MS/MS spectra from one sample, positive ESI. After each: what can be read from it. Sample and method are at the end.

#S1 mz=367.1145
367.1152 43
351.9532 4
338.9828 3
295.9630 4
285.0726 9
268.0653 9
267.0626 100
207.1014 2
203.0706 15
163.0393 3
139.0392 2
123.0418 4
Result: The ion is C19H20NaO6+. Class: Coumarins and derivatives. Elutes at 8.6 min.
Peaks:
123.0418 C5H8NaO2+
203.0706 C12H11O3+
267.0626 C14H12NaO4+
285.0726 C14H14NaO5+ loss of C5H6O
367.1152 precursor

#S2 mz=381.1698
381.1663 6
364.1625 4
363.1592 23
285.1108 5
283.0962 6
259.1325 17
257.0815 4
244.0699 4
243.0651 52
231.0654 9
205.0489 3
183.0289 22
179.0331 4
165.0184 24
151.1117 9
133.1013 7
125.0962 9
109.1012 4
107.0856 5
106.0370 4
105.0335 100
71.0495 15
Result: The ion is C23H25O5+. Class: Benzene and substituted derivatives. Elutes at 8.7 min.
Peaks:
71.0495 C4H7O+
105.0335 C7H5O+
107.0856 C8H11+
125.0962 C8H13O+
133.1013 C10H13+
151.1117 C10H15O+
165.0184 C8H5O4+
183.0289 C8H7O5+
231.0654 C13H11O4+
243.0651 C14H11O4+
259.1325 C16H19O3+
283.0962 C17H15O4+ loss of C6H10O
363.1592 C23H23O4+ loss of H2O
381.1663 precursor

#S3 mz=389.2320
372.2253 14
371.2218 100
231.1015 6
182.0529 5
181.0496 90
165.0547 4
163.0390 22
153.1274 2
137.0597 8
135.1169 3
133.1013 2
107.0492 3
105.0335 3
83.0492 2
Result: C23H33O5+; most likely C23H32O5 as [M+H]+. No structure assigned. Elutes at 8.5 min.
Peaks:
137.0597 C8H9O2+
163.0390 C9H7O3+
181.0496 C9H9O4+
231.1015 C14H15O3+
371.2218 C23H31O4+ loss of H2O
Ranked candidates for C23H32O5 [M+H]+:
18% Myrothecisin D, CC1CCC2C(=CCC(O)C2(C)C)C1(C)Cc1c(O)cc(CO)c(C=O)c1O
4% Mer-NF5003E, CC1CCC2C(C)(C)C(O)CCC2(C)C12Cc1c(O)cc(CO)c(C=O)c1O2
78% not listed

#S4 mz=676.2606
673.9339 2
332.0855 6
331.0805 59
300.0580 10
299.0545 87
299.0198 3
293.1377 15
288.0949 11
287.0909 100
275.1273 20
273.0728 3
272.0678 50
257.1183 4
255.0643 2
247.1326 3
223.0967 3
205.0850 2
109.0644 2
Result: C33H42NO14+; most likely C33H38O14 as [M+NH4]+. No structure assigned. Class: Benzene and substituted derivatives. Elutes at 8.7 min.
Peaks:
272.0678 C15H12O5+•
275.1273 C16H19O4+
287.0909 C16H15O5+
293.1377 C16H21O5+
299.0545 C16H11O6+
331.0805 C17H15O7+

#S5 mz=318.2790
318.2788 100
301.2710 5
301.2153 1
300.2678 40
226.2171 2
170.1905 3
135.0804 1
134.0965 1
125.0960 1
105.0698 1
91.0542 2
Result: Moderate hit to Preussin, c1cccc(CC2C(O)CC(CCCCCCCCC)N2C)c1; C21H35NO as [M+H]+. The formula is firmer than the structure. Elutes at 8.6 min.
Peaks:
91.0542 C7H7+
105.0698 C8H9+
134.0965 C9H12N+
170.1905 C11H24N+
226.2171 C14H28NO+ loss of C7H8
300.2678 C21H34N+ loss of H2O
318.2788 precursor

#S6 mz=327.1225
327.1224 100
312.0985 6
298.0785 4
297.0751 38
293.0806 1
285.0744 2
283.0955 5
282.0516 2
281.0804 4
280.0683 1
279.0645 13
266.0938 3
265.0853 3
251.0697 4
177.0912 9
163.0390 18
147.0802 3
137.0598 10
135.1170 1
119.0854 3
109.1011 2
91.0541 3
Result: The ion is C19H19O5+. Elutes at 8.5 min.
Peaks:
91.0541 C7H7+
109.1011 C8H13+
119.0854 C9H11+
137.0598 C8H9O2+
147.0802 C10H11O+
163.0390 C9H7O3+
177.0912 C11H13O2+
251.0697 C16H11O3+ loss of C3H8O2
265.0853 C17H13O3+ loss of C2H6O2
279.0645 C17H11O4+ loss of C2H8O
281.0804 C17H13O4+ loss of C2H6O
283.0955 C17H15O4+ loss of C2H4O
297.0751 C17H13O5+ loss of C2H6
312.0985 C18H16O5+•
327.1224 precursor

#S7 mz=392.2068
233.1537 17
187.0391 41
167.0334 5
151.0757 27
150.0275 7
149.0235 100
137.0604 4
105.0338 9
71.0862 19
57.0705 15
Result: Ion formula probably C21H30NO6+. Elutes at 8.5 min.
Peaks:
57.0705 C4H9+
71.0862 C5H11+
105.0338 C7H5O+
137.0604 C8H9O2+
149.0235 C8H5O3+
151.0757 C9H11O2+
167.0334 C8H7O4+
187.0391 C11H7O3+
233.1537 C15H21O2+

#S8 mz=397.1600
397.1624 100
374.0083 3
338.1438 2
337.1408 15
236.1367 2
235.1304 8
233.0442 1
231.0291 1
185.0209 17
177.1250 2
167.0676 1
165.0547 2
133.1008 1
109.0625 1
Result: C21H26NaO6+; most likely C21H26O6 as [M+Na]+. No structure assigned. Elutes at 8.5 min.
Peaks:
165.0547 C9H9O3+
177.1250 C10H18NaO+
185.0209 C9H6NaO3+
231.0291 C12H7O5+
235.1304 C12H20NaO3+
337.1408 C19H22NaO4+ loss of C2H4O2
397.1624 precursor
Ranked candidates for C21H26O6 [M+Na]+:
10% CC(=O)OC(C)(C)C(O)CCC(C)=CCOc1ccc2ccc(=O)oc2c1 (in silico)
9% CC(=O)OC(CCC(C)=CCOc1ccc2ccc(=O)oc2c1)C(C)(C)O (in silico)
81% not listed

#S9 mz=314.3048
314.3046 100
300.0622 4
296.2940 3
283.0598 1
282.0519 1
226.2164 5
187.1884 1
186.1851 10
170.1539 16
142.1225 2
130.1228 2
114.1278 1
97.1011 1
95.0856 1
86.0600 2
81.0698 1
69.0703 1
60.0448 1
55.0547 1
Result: Level 4: C19H39NO2 | [M+H]+. Elutes at 8.5 min.
Peaks:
55.0547 C4H7+
60.0448 C2H6NO+
69.0703 C5H9+
81.0698 C6H9+
86.0600 C4H8NO+
95.0856 C7H11+
97.1011 C7H13+
114.1278 C7H16N+
130.1228 C7H16NO+
142.1225 C8H16NO+
170.1539 C10H20NO+
186.1851 C11H24NO+
226.2164 C14H28NO+ loss of C5H12O
296.2940 C19H38NO+ loss of H2O
314.3046 precursor

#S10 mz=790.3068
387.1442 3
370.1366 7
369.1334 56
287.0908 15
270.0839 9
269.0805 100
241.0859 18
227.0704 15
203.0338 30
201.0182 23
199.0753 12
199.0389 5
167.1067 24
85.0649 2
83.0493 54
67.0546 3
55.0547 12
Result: C42H48NO14+; most likely C42H44O14 as [M+NH4]+. No structure assigned. Class: Coumarins and derivatives. Elutes at 8.4 min.
Peaks:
55.0547 C4H7+
83.0493 C5H7O+
167.1067 C10H15O2+
199.0389 C12H7O3+
199.0753 C13H11O2+
203.0338 C11H7O4+
227.0704 C14H11O3+
241.0859 C15H13O3+
269.0805 C16H13O4+
287.0908 C16H15O5+
369.1334 C21H21O6+

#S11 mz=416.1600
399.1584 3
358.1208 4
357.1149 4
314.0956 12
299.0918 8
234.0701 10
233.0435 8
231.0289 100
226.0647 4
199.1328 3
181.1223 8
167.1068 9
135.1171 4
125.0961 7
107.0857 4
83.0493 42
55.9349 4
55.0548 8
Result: Ion C21H23FN3O5+; neutral C21H22FN3O5, RDBE 12; structure open. Elutes at 8.5 min.
Peaks:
55.0548 C4H7+
83.0493 C5H7O+
125.0961 C8H13O+
167.1068 C10H15O2+
181.1223 C11H17O2+
231.0289 C12H7O5+
299.0918 C17H15O5+
314.0956 C18H15FO4+•

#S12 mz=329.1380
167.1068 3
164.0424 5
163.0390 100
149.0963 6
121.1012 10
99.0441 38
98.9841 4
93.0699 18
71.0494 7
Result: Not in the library, but it fragments like 7-[(E)-3-methyl-4-(4-methyl-5-oxo-2H-furan-2-yl)but-2-enoxy]chromen-2-one (CC(=CCOc1ccc2ccc(=O)oc2c1)CC1C=C(C)C(=O)O1) offset by +2.0157 = +H2. That gives C19H20O5 ([M+H]+). Probably two more hydrogens (a reduced form); the site is not known. The link is tentative. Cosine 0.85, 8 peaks. Elutes at 8.7 min.
Peaks:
71.0494 C4H7O+
93.0699 C7H9+
99.0441 C5H7O2+
121.1012 C9H13+
149.0963 C10H13O+
163.0390 C9H7O3+

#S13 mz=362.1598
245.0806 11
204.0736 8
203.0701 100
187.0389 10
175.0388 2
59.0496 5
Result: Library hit: Lasepitin; C19H20O6; [M+NH4]+; CC=C(C)C(=O)OC1c2c(ccc3ccc(=O)oc23)OC(C)(C)C1O. Belongs to Coumarins and derivatives. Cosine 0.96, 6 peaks. Elutes at 8.6 min.
Peaks:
59.0496 C3H7O+
175.0388 C10H7O3+
187.0389 C11H7O3+
203.0701 C12H11O3+
245.0806 C14H13O4+ (*C1c2c(ccc3ccc(=O)oc23)OC(C)(C)C1O)

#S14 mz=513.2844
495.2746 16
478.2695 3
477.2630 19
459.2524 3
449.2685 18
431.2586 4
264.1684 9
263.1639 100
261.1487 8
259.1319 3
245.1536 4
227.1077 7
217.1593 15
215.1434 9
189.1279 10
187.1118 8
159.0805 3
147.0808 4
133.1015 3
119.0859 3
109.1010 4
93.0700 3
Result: The ion is C30H41O7+. Elutes at 8.7 min.
Peaks:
187.1118 C13H15O+
189.1279 C13H17O+
215.1434 C15H19O+
217.1593 C15H21O+
227.1077 C15H15O2+
245.1536 C16H21O2+
261.1487 C16H21O3+
263.1639 C16H23O3+
449.2685 C29H37O4+ loss of CH2O2 + H2O
477.2630 C30H37O5+ loss of 2 H2O
495.2746 C30H39O6+ loss of H2O

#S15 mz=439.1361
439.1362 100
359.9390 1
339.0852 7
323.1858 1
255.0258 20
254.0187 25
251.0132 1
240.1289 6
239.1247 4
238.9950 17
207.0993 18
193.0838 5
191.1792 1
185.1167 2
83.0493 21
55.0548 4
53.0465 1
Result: C22H24NaO8+; most likely C22H24O8 as [M+Na]+. No structure assigned. Class: Coumarins and derivatives. Elutes at 8.6 min.
Peaks:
55.0548 C4H7+
83.0493 C5H7O+
185.1167 C10H17O3+
193.0838 C9H14NaO3+
207.0993 C10H16NaO3+
254.0187 C12H7NaO5+•
255.0258 C12H8NaO5+
439.1362 precursor
Ranked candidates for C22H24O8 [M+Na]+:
27% CC=C(C)C(=O)OC(COc1c2occc2c(OC)c2ccc(=O)oc12)C(C)(C)O
25% 7H-Furo[3,2-g][1]benzopyran, 2-butenoic acid deriv., CC=C(C)C(=O)OC(COc1c2ccoc2c(OC)c2oc(=O)ccc12)C(C)(C)O
48% not listed

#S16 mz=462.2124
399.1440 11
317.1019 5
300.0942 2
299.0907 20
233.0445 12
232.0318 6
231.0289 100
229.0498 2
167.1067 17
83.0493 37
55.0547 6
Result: C24H32NO8+; most likely C24H28O8 as [M+NH4]+. No structure assigned. Class: Coumarins and derivatives. Elutes at 8.5 min.
Peaks:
55.0547 C4H7+
83.0493 C5H7O+
167.1067 C10H15O2+
231.0289 C12H7O5+
233.0445 C12H9O5+
299.0907 C17H15O5+
317.1019 C17H17O6+
399.1440 C22H23O7+ loss of C2H9NO
Ranked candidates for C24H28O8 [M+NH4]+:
20% CC=C(C)C(=O)OC(COc1c2occc2c(OC)c2ccc(=O)oc12)C(C)(C)OCC (in silico)
80% not listed

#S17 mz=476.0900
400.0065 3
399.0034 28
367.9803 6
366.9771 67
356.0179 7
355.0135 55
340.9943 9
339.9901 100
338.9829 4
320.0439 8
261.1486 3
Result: C20H24Cl2NO8+; most likely C20H20Cl2O8 as [M+NH4]+. No structure assigned. Class: Benzene and substituted derivatives. Elutes at 8.6 min.
Peaks:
320.0439 C13H16Cl2NO4+
339.9901 C15H10Cl2O5+•
355.0135 C16H13Cl2O5+
399.0034 C17H13Cl2O7+ loss of C3H11NO
Ranked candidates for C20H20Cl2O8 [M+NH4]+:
18% CCCOC(=O)c1c(O)c(Cl)c(C)c(Cl)c1Oc1c(OC)cc(O)cc1C(=O)OC (in silico)
82% not listed

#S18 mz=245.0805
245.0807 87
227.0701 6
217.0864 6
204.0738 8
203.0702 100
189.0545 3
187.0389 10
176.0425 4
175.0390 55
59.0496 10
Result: The ion is C14H13O4+. Class: Coumarins and derivatives. Elutes at 8.6 min.
Peaks:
59.0496 C3H7O+
175.0390 C10H7O3+ loss of C4H6O
187.0389 C11H7O3+ loss of C3H6O
203.0702 C12H11O3+ loss of C2H2O
217.0864 C13H13O3+ loss of CO
227.0701 C14H11O3+ loss of H2O
245.0807 precursor
Ranked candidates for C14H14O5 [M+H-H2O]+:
30% Khellactone, CC1(C)Oc2ccc3ccc(=O)oc3c2C(O)C1O
7% CC1(C)Oc2c(ccc3ccc(=O)oc23)C(O)C1O
63% not listed

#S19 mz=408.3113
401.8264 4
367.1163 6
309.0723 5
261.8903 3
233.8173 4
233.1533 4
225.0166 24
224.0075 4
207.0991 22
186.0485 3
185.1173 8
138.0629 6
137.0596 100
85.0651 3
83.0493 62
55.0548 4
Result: The ion is C24H42NO4+. Elutes at 8.5 min.
Peaks:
55.0548 C4H7+
83.0493 C5H7O+
137.0596 C8H9O2+
185.1173 C10H17O3+
233.1533 C15H21O2+

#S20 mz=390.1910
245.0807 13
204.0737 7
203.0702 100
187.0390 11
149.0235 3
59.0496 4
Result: The ion is C21H28NO6+. Class: Coumarins and derivatives. Elutes at 8.6 min.
Peaks:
59.0496 C3H7O+
187.0390 C11H7O3+
203.0702 C12H11O3+
245.0807 C14H13O4+

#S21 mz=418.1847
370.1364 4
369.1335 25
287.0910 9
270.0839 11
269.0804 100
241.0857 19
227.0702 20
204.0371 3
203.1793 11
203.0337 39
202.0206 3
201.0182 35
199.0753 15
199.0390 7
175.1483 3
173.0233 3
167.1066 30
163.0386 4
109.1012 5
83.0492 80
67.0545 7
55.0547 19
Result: C22H28NO7+; most likely C22H24O7 as [M+NH4]+. No structure assigned. Class: Coumarins and derivatives. Elutes at 8.4 min.
Peaks:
55.0547 C4H7+
67.0545 C5H7+
83.0492 C5H7O+
109.1012 C8H13+
167.1066 C10H15O2+
199.0390 C12H7O3+
199.0753 C13H11O2+
203.0337 C11H7O4+
203.1793 C15H23+
227.0702 C14H11O3+
241.0857 C15H13O3+
269.0804 C16H13O4+
287.0910 C16H15O5+
369.1335 C21H21O6+ loss of CH7NO
Ranked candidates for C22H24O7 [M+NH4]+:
17% CC=C(C)C(=O)OC(COc1c2occc2cc2ccc(=O)oc12)C(C)(C)OC (in silico)
83% not listed

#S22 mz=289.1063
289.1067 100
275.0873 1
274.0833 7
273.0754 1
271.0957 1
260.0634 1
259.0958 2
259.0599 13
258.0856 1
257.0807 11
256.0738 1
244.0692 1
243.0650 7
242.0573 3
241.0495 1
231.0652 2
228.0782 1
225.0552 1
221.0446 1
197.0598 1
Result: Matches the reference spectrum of 5,10-dimethoxy-2,2-dimethylpyrano[3,2-g]chromen-8-one. Formula C16H16O5, ion [M+H]+, structure O(C)c1c2c(c(OC)c3oc(=O)ccc13)OC(C)(C)C=C2. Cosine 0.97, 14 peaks. Elutes at 8.6 min.
Peaks:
197.0598 C13H9O2+ loss of C3H8O3
231.0652 C13H11O4+ loss of C3H6O
241.0495 C14H9O4+ loss of C2H8O
242.0573 C14H10O4+•
243.0650 C14H11O4+ loss of C2H6O
257.0807 C15H13O4+ loss of CH4O
259.0599 C14H11O5+ loss of C2H6
259.0958 C15H15O4+ loss of CH2O
271.0957 C16H15O4+ loss of H2O
273.0754 C15H13O5+ loss of CH4
274.0833 C15H14O5+•
289.1067 precursor

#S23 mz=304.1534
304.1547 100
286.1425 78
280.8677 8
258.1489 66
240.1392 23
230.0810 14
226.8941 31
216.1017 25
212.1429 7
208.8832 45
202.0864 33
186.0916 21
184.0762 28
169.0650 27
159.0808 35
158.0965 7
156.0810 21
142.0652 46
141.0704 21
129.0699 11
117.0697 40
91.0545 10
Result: Formula C17H21NO4 ([M+H]+), rings plus double bonds: 8. No structure assigned. Elutes at 8.8 min.
Peaks:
91.0545 C7H7+
117.0697 C9H9+
129.0699 C10H9+
141.0704 C11H9+
142.0652 C10H8N+
156.0810 C11H10N+
158.0965 C11H12N+
159.0808 C11H11O+
169.0650 C12H9O+
184.0762 C12H10NO+
186.0916 C12H12NO+
202.0864 C12H12NO2+
212.1429 C15H18N+ loss of C2H4O4
216.1017 C13H14NO2+ loss of C4H8O2
230.0810 C13H12NO3+ loss of C4H10O
240.1392 C16H18NO+ loss of CH2O2 + H2O
258.1489 C16H20NO2+ loss of CH2O2
286.1425 C17H20NO3+ loss of H2O
304.1547 precursor

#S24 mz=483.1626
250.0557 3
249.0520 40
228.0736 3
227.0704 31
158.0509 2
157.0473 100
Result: C24H28NaO9+; most likely C24H28O9 as [M+Na]+. No structure assigned. Class: Coumarins and derivatives. Elutes at 8.6 min.
Peaks:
157.0473 C5H10NaO4+
227.0704 C14H11O3+
249.0520 C14H10NaO3+

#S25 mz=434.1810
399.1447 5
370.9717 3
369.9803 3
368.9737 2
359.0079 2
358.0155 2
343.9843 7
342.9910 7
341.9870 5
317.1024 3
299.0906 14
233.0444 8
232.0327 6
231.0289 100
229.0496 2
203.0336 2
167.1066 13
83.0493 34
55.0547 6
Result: [M+NH4]+ of [3-hydroxy-1-(4-methoxy-7-oxofuro[3,2-g]chromen-9-yl)oxy-3-methylbutan-2-yl] (E)-2-methylbut-2-enoate (C22H24O8); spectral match. CC=C(C)C(=O)OC(COc1c2occc2c(OC)c2ccc(=O)oc12)C(C)(C)O. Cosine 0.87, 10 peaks. Elutes at 8.6 min.
Peaks:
55.0547 C4H7+ (*C(C)=CC)
83.0493 C5H7O+ (*C(=O)C(C)=CC)
167.1066 C10H15O2+
229.0496 C13H9O4+
231.0289 C12H7O5+ (*Oc1c2occc2c(OC)c2ccc(=O)oc12)
233.0444 C12H9O5+ (*Oc1c2occc2c(OC)c2ccc(=O)oc12)
299.0906 C17H15O5+

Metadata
Instrument: Q-Exactive plus
Method: MS1 resolution 17K, TOP8
Dose: concentration level 1
Material: NIH standard mixture
Run type: standard
Data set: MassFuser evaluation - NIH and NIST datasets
